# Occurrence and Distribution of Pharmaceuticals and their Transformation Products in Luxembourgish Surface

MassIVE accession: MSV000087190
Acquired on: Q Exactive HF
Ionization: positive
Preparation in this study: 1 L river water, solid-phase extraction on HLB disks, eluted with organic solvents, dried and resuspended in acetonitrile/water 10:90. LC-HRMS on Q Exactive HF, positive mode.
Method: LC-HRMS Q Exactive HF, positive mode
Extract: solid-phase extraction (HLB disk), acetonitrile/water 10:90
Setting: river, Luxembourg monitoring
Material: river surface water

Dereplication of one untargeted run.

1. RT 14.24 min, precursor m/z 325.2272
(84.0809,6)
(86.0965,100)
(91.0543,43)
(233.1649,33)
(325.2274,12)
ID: [M]+ of Denatonium (C21H29N2O); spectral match. CC[N+](CC)(CC(=O)Nc1c(C)cccc1C)Cc1ccccc1.
Peak assignments: m/z 325.2274 C21H29N2O+ (precursor) | m/z 233.1649 C14H21N2O+ (loss of C7H8) | m/z 91.0543 C7H7+ benzyl/tropylium | m/z 86.0965 C5H12N+ | m/z 84.0809 C5H10N+

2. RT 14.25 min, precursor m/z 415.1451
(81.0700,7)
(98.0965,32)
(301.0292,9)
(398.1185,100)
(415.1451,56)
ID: Best structure, with high confidence: flecainide, O=C(NCC1CCCCN1)c1cc(OCC(F)(F)F)ccc1OCC(F)(F)F (C17H20F6N2O3, [M+H]+). Likely class: Benzene and substituted derivatives.
Peak assignments: m/z 415.1451 C17H21F6N2O3+ (precursor) | m/z 398.1185 C17H18F6NO3+ (loss of NH3) | m/z 301.0292 C11H7F6O3+ | m/z 98.0965 C6H12N+ | m/z 81.0700 C6H9+
Candidates for C17H20F6N2O3 [M+H]+, with the chance of each: flecainide, O=C(NCC1CCCCN1)c1cc(OCC(F)(F)F)ccc1OCC(F)(F)F, p=0.95 | none of these, p=0.05

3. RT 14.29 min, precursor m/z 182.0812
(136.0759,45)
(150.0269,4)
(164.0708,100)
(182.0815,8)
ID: C9H12NO3+; most likely C9H11NO3 as [M+H]+. No structure assigned.
Peak assignments: m/z 182.0815 C9H12NO3+ (precursor) | m/z 164.0708 C9H10NO2+ (loss of H2O) | m/z 136.0759 C8H10NO+ (loss of CH2O2)
Candidates for C9H11NO3 [M+H]+, with the chance of each: Tyrosine, NC(Cc1ccc(O)cc1)C(=O)O, p=0.13 | none of these, p=0.87

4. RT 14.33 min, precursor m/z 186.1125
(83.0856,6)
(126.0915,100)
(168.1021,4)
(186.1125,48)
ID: The ion is C9H16NO3+.
Peak assignments: m/z 186.1125 C9H16NO3+ (precursor) | m/z 168.1021 C9H14NO2+ (loss of H2O) | m/z 126.0915 C7H12NO+ (loss of C2H4O2) | m/z 83.0856 C6H11+

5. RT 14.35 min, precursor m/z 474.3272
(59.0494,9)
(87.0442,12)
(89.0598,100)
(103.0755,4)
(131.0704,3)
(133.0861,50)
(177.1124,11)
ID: C21H48NO10+; most likely C21H44O10 as [M+NH4]+. No structure assigned.
Peak assignments: m/z 177.1124 C8H17O4+ | m/z 133.0861 C6H13O3+ | m/z 89.0598 C4H9O2+ | m/z 87.0442 C4H7O2+ | m/z 59.0494 C3H7O+
Candidates for C21H44O10 [M+NH4]+, with the chance of each: CCOCCOCCOCCOCCOCCOCCOCCOCCOCCOC, p=0.12 | none of these, p=0.88

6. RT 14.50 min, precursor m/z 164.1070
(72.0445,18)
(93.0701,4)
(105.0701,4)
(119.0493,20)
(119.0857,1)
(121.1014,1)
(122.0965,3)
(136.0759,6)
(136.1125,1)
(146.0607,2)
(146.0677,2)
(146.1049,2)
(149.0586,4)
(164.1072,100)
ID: C10H14NO+; most likely C10H13NO as [M+H]+. No structure assigned.
Peak assignments: m/z 164.1072 C10H14NO+ (precursor) | m/z 136.1125 C9H14N+ (loss of CO) | m/z 136.0759 C8H10NO+ (loss of C2H4) | m/z 122.0965 C8H12N+ (loss of C2H2O) | m/z 121.1014 C9H13+ (loss of HNCO) | m/z 119.0857 C9H11+ (loss of CH3NO) | m/z 119.0493 C8H7O+ (loss of C2H7N) | m/z 105.0701 C8H9+ (loss of C2H5NO) | m/z 93.0701 C7H9+ (loss of C3H5NO) | m/z 72.0445 C3H6NO+ (loss of C7H8)

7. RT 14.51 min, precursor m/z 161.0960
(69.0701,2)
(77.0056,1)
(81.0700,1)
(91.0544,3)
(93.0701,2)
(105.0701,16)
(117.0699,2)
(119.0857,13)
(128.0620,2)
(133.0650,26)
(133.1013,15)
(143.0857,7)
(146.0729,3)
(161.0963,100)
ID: The ion is C11H13O+.
Peak assignments: m/z 161.0963 C11H13O+ (precursor) | m/z 146.0729 C10H10O+• | m/z 143.0857 C11H11+ (loss of H2O) | m/z 133.1013 C10H13+ (loss of CO) | m/z 133.0650 C9H9O+ (loss of C2H4) | m/z 119.0857 C9H11+ (loss of C2H2O) | m/z 117.0699 C9H9+ (loss of C2H4O) | m/z 105.0701 C8H9+ (loss of C3H4O) | m/z 93.0701 C7H9+ (loss of C4H4O) | m/z 91.0544 C7H7+ (loss of C4H6O) | m/z 81.0700 C6H9+ (loss of C5H4O) | m/z 69.0701 C5H9+ (loss of C6H4O)

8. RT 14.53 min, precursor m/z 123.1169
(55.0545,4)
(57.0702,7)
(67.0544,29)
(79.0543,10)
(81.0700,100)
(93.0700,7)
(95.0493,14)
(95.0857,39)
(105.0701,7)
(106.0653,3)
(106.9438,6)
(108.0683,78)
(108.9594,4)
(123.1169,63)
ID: The ion is C9H15+.
Peak assignments: m/z 123.1169 C9H15+ (precursor) | m/z 95.0857 C7H11+ (loss of C2H4) | m/z 93.0700 C7H9+ (loss of C2H6) | m/z 81.0700 C6H9+ (loss of C3H6) | m/z 79.0543 C6H7+ (loss of C3H8) | m/z 67.0544 C5H7+ (loss of C4H8) | m/z 57.0702 C4H9+ (loss of C5H6) | m/z 55.0545 C4H7+ (loss of C5H8)

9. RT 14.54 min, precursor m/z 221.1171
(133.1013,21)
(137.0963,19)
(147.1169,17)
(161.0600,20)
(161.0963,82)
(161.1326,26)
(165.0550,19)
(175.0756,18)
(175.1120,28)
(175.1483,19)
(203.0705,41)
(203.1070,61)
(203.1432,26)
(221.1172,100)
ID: The ion is C13H17O3+.
Peak assignments: m/z 221.1172 C13H17O3+ (precursor) | m/z 203.1070 C13H15O2+ (loss of H2O) | m/z 175.1120 C12H15O+ (loss of CH2O2) | m/z 175.0756 C11H11O2+ (loss of C2H6O) | m/z 165.0550 C9H9O3+ (loss of C4H8) | m/z 161.0963 C11H13O+ (loss of C2H4O2) | m/z 161.0600 C10H9O2+ (loss of C3H8O) | m/z 147.1169 C11H15+ (loss of C2H2O3) | m/z 137.0963 C9H13O+ (loss of C4H4O2) | m/z 133.1013 C10H13+ (loss of C3H4O3)

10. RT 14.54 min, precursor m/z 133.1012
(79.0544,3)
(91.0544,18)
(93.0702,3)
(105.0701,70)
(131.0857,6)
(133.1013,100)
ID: The ion is C10H13+.
Peak assignments: m/z 133.1013 C10H13+ (precursor) | m/z 105.0701 C8H9+ (loss of C2H4) | m/z 91.0544 C7H7+ (loss of C3H6) | m/z 79.0544 C6H7+ (loss of C4H6)

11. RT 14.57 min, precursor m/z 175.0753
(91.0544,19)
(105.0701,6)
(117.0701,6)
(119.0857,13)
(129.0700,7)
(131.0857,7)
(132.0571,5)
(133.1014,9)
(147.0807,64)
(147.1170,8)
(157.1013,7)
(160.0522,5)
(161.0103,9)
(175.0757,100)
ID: The ion is C11H11O2+.
Peak assignments: m/z 175.0757 C11H11O2+ (precursor) | m/z 147.0807 C10H11O+ (loss of CO) | m/z 131.0857 C10H11+ (loss of CO2) | m/z 129.0700 C10H9+ (loss of CH2O2) | m/z 119.0857 C9H11+ (loss of C2O2) | m/z 117.0701 C9H9+ (loss of C2H2O2) | m/z 105.0701 C8H9+ (loss of C3H2O2) | m/z 91.0544 C7H7+ (loss of C4H4O2)

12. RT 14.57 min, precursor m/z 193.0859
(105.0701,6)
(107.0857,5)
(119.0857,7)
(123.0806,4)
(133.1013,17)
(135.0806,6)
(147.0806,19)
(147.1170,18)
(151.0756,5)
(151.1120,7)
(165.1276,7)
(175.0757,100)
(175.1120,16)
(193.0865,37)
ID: The ion is C11H13O3+.
Peak assignments: m/z 193.0865 C11H13O3+ (precursor) | m/z 175.0757 C11H11O2+ (loss of H2O) | m/z 151.0756 C9H11O2+ (loss of C2H2O) | m/z 147.0806 C10H11O+ (loss of CH2O2) | m/z 135.0806 C9H11O+ (loss of C2H2O2) | m/z 123.0806 C8H11O+ (loss of C3H2O2) | m/z 119.0857 C9H11+ (loss of C2H2O3) | m/z 107.0857 C8H11+ (loss of C3H2O3) | m/z 105.0701 C8H9+ (loss of C3H4O3)

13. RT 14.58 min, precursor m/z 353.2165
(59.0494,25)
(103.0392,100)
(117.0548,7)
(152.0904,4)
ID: The ion is C16H33O8+.
Peak assignments: m/z 117.0548 C5H9O3+ | m/z 103.0392 C4H7O3+ | m/z 59.0494 C3H7O+

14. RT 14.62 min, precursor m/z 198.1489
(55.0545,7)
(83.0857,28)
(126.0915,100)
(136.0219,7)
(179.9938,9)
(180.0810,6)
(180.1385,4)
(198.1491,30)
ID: The ion is C11H20NO2+.
Peak assignments: m/z 198.1491 C11H20NO2+ (precursor) | m/z 180.1385 C11H18NO+ (loss of H2O) | m/z 126.0915 C7H12NO+ (loss of C4H8O) | m/z 83.0857 C6H11+ | m/z 55.0545 C4H7+

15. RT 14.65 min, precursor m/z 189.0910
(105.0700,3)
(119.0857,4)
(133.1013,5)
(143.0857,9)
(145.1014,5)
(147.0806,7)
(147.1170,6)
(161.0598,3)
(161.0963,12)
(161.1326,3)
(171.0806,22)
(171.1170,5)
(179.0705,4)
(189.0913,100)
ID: The ion is C12H13O2+.
Peak assignments: m/z 189.0913 C12H13O2+ (precursor) | m/z 171.0806 C12H11O+ (loss of H2O) | m/z 161.0963 C11H13O+ (loss of CO) | m/z 161.0598 C10H9O2+ (loss of C2H4) | m/z 147.0806 C10H11O+ (loss of C2H2O) | m/z 145.1014 C11H13+ (loss of CO2) | m/z 143.0857 C11H11+ (loss of CH2O2) | m/z 133.1013 C10H13+ (loss of C2O2) | m/z 119.0857 C9H11+ (loss of C3H2O2) | m/z 105.0700 C8H9+ (loss of C4H4O2)

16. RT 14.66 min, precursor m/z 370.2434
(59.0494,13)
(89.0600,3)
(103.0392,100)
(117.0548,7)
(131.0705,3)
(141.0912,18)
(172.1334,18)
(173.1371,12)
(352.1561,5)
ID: C16H36NO8+; most likely C16H32O8 as [M+NH4]+. No structure assigned.
Peak assignments: m/z 172.1334 C9H18NO2+ | m/z 141.0912 C8H13O2+ | m/z 117.0548 C5H9O3+ | m/z 103.0392 C4H7O3+ | m/z 59.0494 C3H7O+
Candidates for C16H32O8 [M+NH4]+, with the chance of each: CCCCOC(=O)COCCOCCOCCOCCOCCO, p=0.18 | CC(C)(C)OC(=O)COCCOCCOCCOCCOCCO, p=0.05 | none of these, p=0.77

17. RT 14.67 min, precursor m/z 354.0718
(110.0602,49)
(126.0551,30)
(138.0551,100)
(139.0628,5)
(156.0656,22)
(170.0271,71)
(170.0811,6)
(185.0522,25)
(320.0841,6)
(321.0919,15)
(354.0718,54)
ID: 4'-O-Demethyl pantoprazole sulfide, C15H13F2N3O3S, [M+H]+, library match (level 2). SMILES COc1c(CSc2nc3ccc(OC(F)F)cc3[nH]2)[nH]ccc1=O.
Peak assignments: m/z 354.0718 C15H14F2N3O3S+ (precursor) | m/z 321.0919 C15H13F2N3O3+• | m/z 320.0841 C15H12F2N3O3+ (loss of H2S) | m/z 170.0271 C7H8NO2S+ | m/z 138.0551 C7H8NO2+ | m/z 126.0551 C6H8NO2+ | m/z 110.0602 C6H8NO+

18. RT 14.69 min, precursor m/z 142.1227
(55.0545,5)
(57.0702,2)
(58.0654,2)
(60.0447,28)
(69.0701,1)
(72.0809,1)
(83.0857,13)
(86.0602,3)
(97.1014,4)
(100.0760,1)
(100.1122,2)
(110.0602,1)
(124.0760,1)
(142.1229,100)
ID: The ion is C8H16NO+.
Peak assignments: m/z 142.1229 C8H16NO+ (precursor) | m/z 100.1122 C6H14N+ (loss of C2H2O) | m/z 97.1014 C7H13+ (loss of CH3NO) | m/z 86.0602 C4H8NO+ (loss of C4H8) | m/z 83.0857 C6H11+ (loss of C2H5NO) | m/z 69.0701 C5H9+ (loss of C3H7NO) | m/z 60.0447 C2H6NO+ (loss of C6H10) | m/z 58.0654 C3H8N+ (loss of C5H8O) | m/z 57.0702 C4H9+ (loss of C4H7NO) | m/z 55.0545 C4H7+ (loss of C4H9NO)

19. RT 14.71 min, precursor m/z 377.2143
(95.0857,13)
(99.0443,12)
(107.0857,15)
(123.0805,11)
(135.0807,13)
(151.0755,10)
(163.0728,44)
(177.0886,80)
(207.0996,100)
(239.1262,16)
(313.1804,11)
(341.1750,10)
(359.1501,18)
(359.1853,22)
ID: [M+H]+ of C14H28N6O6; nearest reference COCN(CO)c1nc(N(COC)COC)nc(N(COC)COC)n1, or a close isomer.
Peak assignments: m/z 239.1262 C11H17N3O3+• | m/z 207.0996 C8H11N6O+ | m/z 177.0886 C7H9N6+ | m/z 163.0728 C6H7N6+ | m/z 135.0807 C9H11O+ | m/z 123.0805 C8H11O+ | m/z 107.0857 C8H11+ | m/z 99.0443 C5H7O2+ | m/z 95.0857 C7H11+

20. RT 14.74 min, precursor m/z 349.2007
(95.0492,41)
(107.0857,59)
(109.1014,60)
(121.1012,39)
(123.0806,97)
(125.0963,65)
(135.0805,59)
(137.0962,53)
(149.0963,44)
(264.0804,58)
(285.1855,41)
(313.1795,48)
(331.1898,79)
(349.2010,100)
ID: The ion is C20H29O5+.
Peak assignments: m/z 349.2010 C20H29O5+ (precursor) | m/z 331.1898 C20H27O4+ (loss of H2O) | m/z 313.1795 C20H25O3+ (loss of 2 H2O) | m/z 285.1855 C19H25O2+ (loss of CH2O2 + H2O) | m/z 149.0963 C10H13O+ | m/z 137.0962 C9H13O+ | m/z 135.0805 C9H11O+ | m/z 125.0963 C8H13O+ | m/z 123.0806 C8H11O+ | m/z 121.1012 C9H13+ | m/z 109.1014 C8H13+ | m/z 107.0857 C8H11+ | m/z 95.0492 C6H7O+
